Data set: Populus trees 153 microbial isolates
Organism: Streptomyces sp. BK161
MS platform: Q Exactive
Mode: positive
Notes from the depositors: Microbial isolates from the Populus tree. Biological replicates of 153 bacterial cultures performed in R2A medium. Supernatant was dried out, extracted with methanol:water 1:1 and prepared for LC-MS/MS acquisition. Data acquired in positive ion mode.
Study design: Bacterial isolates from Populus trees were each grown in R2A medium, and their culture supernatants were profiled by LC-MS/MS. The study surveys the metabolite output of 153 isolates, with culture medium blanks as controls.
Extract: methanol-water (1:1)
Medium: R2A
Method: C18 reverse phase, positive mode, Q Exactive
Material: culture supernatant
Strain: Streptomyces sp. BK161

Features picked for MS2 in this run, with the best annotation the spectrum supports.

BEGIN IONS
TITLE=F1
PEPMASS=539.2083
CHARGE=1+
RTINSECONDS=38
108.0444 11 C6H6NO+
109.0285 9 C6H5O2+
110.0714 1
126.0550 100 C6H8NO2+
127.0389 2
127.0583 4
129.1023 4
138.0550 29 C7H8NO2+
144.0656 2
150.0551 15 C8H8NO2+
168.0656 92 C8H10NO3+
169.0689 5
186.0762 11 C8H12NO4+
204.0868 16 C8H14NO5+
210.0762 21 C10H12NO4+
211.0799 2
214.1075 2
228.0868 26 C10H14NO5+
229.0900 2
294.0978 2
318.1186 46 C13H20NO8+
319.1224 4
END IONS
C21H35N2O14+; most likely C21H34N2O14 as [M+H]+. No structure assigned. (p = 0.97).
Chance of each structure for C21H34N2O14 [M+H]+: (DAG)(NAM)-None, CC(=O)NC1C(OC2C(CO)OC(O)C(NC(C)=O)C2OC(C)C(=O)O)OC(COC(C)=O)C(O)C1O 12%; CC(=O)NC1C(O)OC(CO)C(OC2OC(COC(C)=O)C(O)C(OC(C)C(=O)O)C2NC(C)=O)C1O (in silico) 8%; (NAG)(DAM)-None, CC(=O)NC1C(OC2C(COC(C)=O)OC(O)C(NC(C)=O)C2OC(C)C(=O)O)OC(CO)C(O)C1O 5%; none of these 75%

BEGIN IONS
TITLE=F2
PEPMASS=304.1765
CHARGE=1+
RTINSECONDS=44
101.0598 3 C5H9O2+
116.0706 2
121.0649 4 C8H9O+
128.1071 8 C7H14NO+
129.1023 3
129.1102 1
132.0655 1
132.1019 2
147.1129 1
175.0052 1
183.1130 4 C9H15N2O2+
187.1076 2
208.0968 3
216.1495 2
217.1339 5 C13H17N2O+ (loss of C2H5N3O)
244.1446 5 C14H18N3O+ (loss of CH4N2O)
245.1287 54 C14H17N2O2+ (loss of CH5N3)
246.1321 5
262.1557 2
287.1504 17 C15H19N4O2+ (loss of NH3)
288.1543 1
304.1770 100 C15H22N5O2+ precursor
END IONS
C15H22N5O2+; most likely C15H21N5O2 as [M+H]+. No structure assigned. Likely class: Carboxylic acids and derivatives. (p = 0.93).
Chance of each structure for C15H21N5O2 [M+H]+: N=C(N)NCCCC1NC(=O)C(Cc2ccccc2)NC1=O 45%; none of these 55%

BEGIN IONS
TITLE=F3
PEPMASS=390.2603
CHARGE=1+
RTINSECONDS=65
129.0658 7 C5H9N2O2+
129.1023 58
130.0864 65 C6H12NO2+
147.1129 100 C6H15N2O2+
148.0607 12 C5H10NO4+
149.0237 11 C8H5O3+
167.0817 9 C8H11N2O2+
180.1384 7 C11H18NO+
188.0706 7 C11H10NO2+
198.1490 10 C11H20NO2+
216.1597 27 C11H22NO3+
229.1548 6 C11H21N2O3+
242.1867 14 C12H24N3O2+
244.1548 25 C12H22NO4+
260.1971 94 C12H26N3O3+
261.2009 9
307.1654 17
342.2389 6 C17H32N3O4+ (loss of CH4O2)
354.2389 42 C18H32N3O4+ (loss of 2 H2O)
355.1865 19
372.2501 11 C18H34N3O5+ (loss of H2O)
390.2603 67 C18H36N3O6+ precursor
END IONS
C18H36N3O6+; most likely C18H35N3O6 as [M+H]+. No structure assigned. (p = 0.97)

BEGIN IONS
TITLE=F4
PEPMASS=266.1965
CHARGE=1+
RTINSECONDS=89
113.0598 38 C6H9O2+
113.9637 3
115.0754 100 C6H11O2+
116.0788 3
120.0809 25
123.0805 2
129.1023 4
131.0704 53 C6H11O3+
132.0738 2
149.0809 5 C6H13O4+
173.1173 7 C9H17O3+ (loss of C3H11NO2)
175.1190 4
177.1387 9
185.1174 31 C10H17O3+ (loss of C2H11NO2)
189.1388 2
203.1278 46 C10H19O4+ (loss of C2H9NO)
204.1312 3
207.1493 7
236.1871 12
248.1871 4
249.1715 2
266.1979 19 C12H28NO5+ precursor
END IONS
Tentative composition C12H28NO5+. (p = 0.68)

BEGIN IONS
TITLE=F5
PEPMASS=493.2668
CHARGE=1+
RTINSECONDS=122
110.0713 8 C5H8N3+
116.0707 11 C5H10NO2+
120.0809 11 C8H10N+
129.1023 27
136.0758 73 C8H10NO+
183.1493 53 C10H19N2O+
211.1442 73 C11H19N2O2+
233.1286 60 C13H17N2O2+
261.1236 87 C14H17N2O3+
262.1273 9
264.1704 8 C14H22N3O2+
265.1184 19 C13H17N2O4+
279.1342 14 C14H19N2O4+
283.1288 34 C13H19N2O5+
362.1712 48 C18H24N3O5+
374.2077 15 C20H28N3O4+
380.1819 100 C18H26N3O6+
381.1849 14
381.2128 7 C18H29N4O5+
421.2492 8
475.2551 8 C24H35N4O6+ (loss of H2O)
493.2672 27 C24H37N4O7+ precursor
END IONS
C24H37N4O7+; most likely C24H36N4O7 as [M+H]+. No structure assigned. Likely class: Polypeptides. (p = 0.95).
Chance of each structure for C24H36N4O7 [M+H]+: CC(C)CC(N)C(=O)N1CCCC1C(=O)NC(Cc1ccc(O)cc1)C(=O)NC(C(=O)O)C(C)O (in silico) 9%; CCC(C)C(N)C(=O)N1CCCC1C(=O)NC(Cc1ccc(O)cc1)C(=O)NC(C(=O)O)C(C)O (in silico) 4%; none of these 87%

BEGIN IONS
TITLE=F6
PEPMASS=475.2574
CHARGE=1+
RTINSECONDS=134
116.0707 37 C5H10NO2+
129.1023 12
132.1020 8 C6H14NO2+
136.0758 73 C8H10NO+
169.1337 49 C9H17N2O+
197.1286 100 C10H17N2O2+
198.1322 8
201.1234 22 C9H17N2O3+
215.1393 8 C10H19N2O3+
229.1185 20 C10H17N2O4+
233.1287 35 C13H17N2O2+
243.1343 9 C11H19N2O4+
245.0773 8 C9H13N2O6+
247.1290 13 C10H19N2O5+
261.1236 73 C14H17N2O3+
262.1275 7
279.1342 47 C14H19N2O4+
344.1458 7
360.1921 39 C19H26N3O4+
361.1942 7
376.1872 26 C19H26N3O5+ (loss of C5H9NO)
475.2559 31 C24H35N4O6+ precursor
END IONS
C24H35N4O6+; most likely C24H34N4O6 as [M+H]+. No structure assigned. Likely class: Polypeptides. (p = 0.96).
Chance of each structure for C24H34N4O6 [M+H]+: CC(C)C(N)C(=O)N1CCCC1C(=O)NC(Cc1ccc(O)cc1)C(=O)N1CCCC1C(=O)O (in silico) 23%; none of these 77%

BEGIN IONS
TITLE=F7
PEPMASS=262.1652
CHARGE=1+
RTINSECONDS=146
112.0757 8 C6H10NO+
113.0597 5 C6H9O2+
120.0809 1
124.0758 18 C7H10NO+
130.0863 26 C6H12NO2+
131.0896 1
132.1020 44 C6H14NO2+
133.1053 2
168.1384 3
169.0861 4
174.1127 3
180.1384 11 C11H18NO+ (loss of CH6O4)
196.1333 3
198.1491 3
208.1334 2
214.1439 21 C11H20NO3+ (loss of CH4O2)
215.1478 2
220.1183 4
226.1439 100 C12H20NO3+ (loss of 2 H2O)
227.1473 10
244.1545 10 C12H22NO4+ (loss of H2O)
262.1660 3 C12H24NO5+ precursor
END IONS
Ion formula C12H24NO5+; adduct and structure open. Likely class: Carboxylic acids and derivatives. (p = 1.00)

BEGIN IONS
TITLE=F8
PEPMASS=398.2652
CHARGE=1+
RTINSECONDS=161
140.1071 100 C8H14NO+
141.1103 5
155.0816 4
183.1495 1
213.1235 2
223.1442 2
229.1550 6 C11H21N2O3+
239.1756 34 C13H23N2O2+
240.1796 3
267.1705 15 C14H23N2O3+
268.1654 1
286.1762 2
380.2549 1
398.2654 10 C20H36N3O5+ precursor
END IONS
C20H36N3O5+; most likely C20H35N3O5 as [M+H]+. No structure assigned. (p = 0.75)

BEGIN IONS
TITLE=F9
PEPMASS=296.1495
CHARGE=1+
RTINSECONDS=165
113.0598 6 C6H9O2+
120.0808 60 C8H10N+
121.0842 3
143.0857 2
146.0601 21 C9H8NO+
155.0856 7 C12H11+
164.0707 9 C9H10NO2+
166.0864 99 C9H12NO2+
167.0896 6
192.0656 32 C10H10NO3+
193.0690 2
202.1226 4
214.1227 24 C14H16NO+ (loss of CH6O4)
215.1261 3
231.1495 2
232.1334 3
248.1283 21 C14H18NO3+ (loss of CH4O2)
249.1327 2
251.1754 3
260.1283 100 C15H18NO3+ (loss of 2 H2O)
261.1319 10
278.1388 6 C15H20NO4+ (loss of H2O)
END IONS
C15H22NO5+; most likely C15H21NO5 as [M+H]+. No structure assigned. Likely class: Carboxylic acids and derivatives. (p = 0.98)

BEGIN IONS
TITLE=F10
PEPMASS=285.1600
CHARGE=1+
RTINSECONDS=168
103.0542 30 C8H7+
104.0576 1
107.0491 13 C7H7O+
120.0808 16 C8H10N+
121.0649 1
130.0652 4 C9H8N+
131.0492 74 C9H7O+
132.0525 4
137.1073 68 C8H13N2+
138.1106 4
149.0598 17 C9H9O2+
150.0629 1
217.1338 2
245.1286 63 C14H17N2O2+ (loss of C3H4)
285.1598 100 C17H21N2O2+ precursor
END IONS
Ion formula C17H21N2O2+; adduct and structure open. (p = 0.99)

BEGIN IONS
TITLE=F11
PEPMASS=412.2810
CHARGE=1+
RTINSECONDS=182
116.0707 2
132.1020 1
140.1071 100 C8H14NO+
141.1103 4
253.1912 35 C14H25N2O2+
254.1948 3
281.1862 13 C15H25N2O3+
282.1895 2
412.2812 9 C21H38N3O5+ precursor
END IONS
C21H38N3O5+; most likely C21H37N3O5 as [M+H]+. No structure assigned. (p = 0.94)
